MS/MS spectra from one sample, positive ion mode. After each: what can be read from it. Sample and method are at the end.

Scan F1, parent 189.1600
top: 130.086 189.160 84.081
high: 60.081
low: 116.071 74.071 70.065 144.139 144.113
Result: Ion formula C9H21N2O2+; adduct and structure open. Class: Carboxylic acids and derivatives. May be an in-source fragment. Estimated probability 1.00. Retention time: 9.5 min. Energy setting: 30.
Annotated peaks: 189.160 C9H21N2O2+ (precursor); 130.086 C6H12NO2+ loss of C3H9N; 116.071 C5H10NO2+ loss of C4H11N; 84.081 C5H10N+; 70.065 C4H8N+; 60.081 C3H10N+

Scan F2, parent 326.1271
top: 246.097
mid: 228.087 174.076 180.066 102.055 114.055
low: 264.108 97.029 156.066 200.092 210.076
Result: Ion formula C12H24NO7S+; adduct and structure open. Estimated probability 0.94. Retention time: 9.5 min. Energy setting: 30.
Structure candidates for C12H24NO7S [M]+, most likely first: C[S+](C)CCC(NCC(=O)C(O)C(O)C(O)CO)C(=O)O (in silico) 7%; C[S+](C)CCC(NCC1(O)OCC(O)C(O)C1O)C(=O)O (in silico) 6%; C[S+](C)CCC(NCC1(O)OC(CO)C(O)C1O)C(=O)O (in silico) 5%; none of these 82%
Annotated peaks: 264.108 C10H18NO7+ loss of C2H6S; 246.097 C10H16NO6+ loss of C2H8OS; 228.087 C10H14NO5+ loss of C2H10O2S; 180.066 C9H10NO3+; 174.076 C7H12NO4+; 114.055 C5H8NO2+; 102.055 C4H8NO2+

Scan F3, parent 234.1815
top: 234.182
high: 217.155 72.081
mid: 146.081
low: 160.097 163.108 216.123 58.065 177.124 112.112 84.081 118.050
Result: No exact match. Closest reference: 3-hydroxypropionyl spermidine, NCCCNCCCCNC(=O)CCO ([M+H]+ 218.1863), shifted by +15.9949 (+O). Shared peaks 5, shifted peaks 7. Likely C10H23N3O3, observed as [M+H]+. Suggests an extra oxygen (hydroxylated or oxidized form). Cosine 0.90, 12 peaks. Retention time: 9.5 min. Energy setting: 30.
Annotated peaks: 234.182 C10H24N3O3+ (precursor); 217.155 C10H21N2O3+ loss of NH3; 177.124 C7H17N2O3+ loss of C3H7N; 163.108 C6H15N2O3+ loss of C4H9N; 160.097 C7H14NO3+ loss of C3H10N2; 146.081 C6H12NO3+ loss of C4H12N2; 118.050 C4H8NO3+; 112.112 C7H14N+; 84.081 C5H10N+; 72.081 C4H10N+; 58.065 C3H8N+

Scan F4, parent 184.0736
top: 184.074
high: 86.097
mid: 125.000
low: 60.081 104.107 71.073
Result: Ion formula C5H15NO4P+; adduct and structure open. Estimated probability 1.00. Retention time: 9.6 min. Energy setting: 30.
Annotated peaks: 184.074 C5H15NO4P+ (precursor); 125.000 C2H6O4P+ loss of C3H9N; 86.097 C5H12N+ loss of H3PO4; 60.081 C3H10N+

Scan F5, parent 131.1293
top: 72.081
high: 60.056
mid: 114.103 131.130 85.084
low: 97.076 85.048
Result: Ion formula C5H15N4+; adduct and structure open. Class: Organonitrogen compounds. Estimated probability 1.00. Retention time: 9.6 min. Energy setting: 30.
Annotated peaks: 131.130 C5H15N4+ (precursor); 114.103 C5H12N3+ loss of NH3; 72.081 C4H10N+ loss of CH5N3

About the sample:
Source: Arabidopsis thaliana
MS platform: Thermo Q Exactive HF hybrid Orbitrap
Material: plant tissue
Method: HILIC amide, positive mode
Study: Arabidopsis Nit1 knockout metabolomics
Repository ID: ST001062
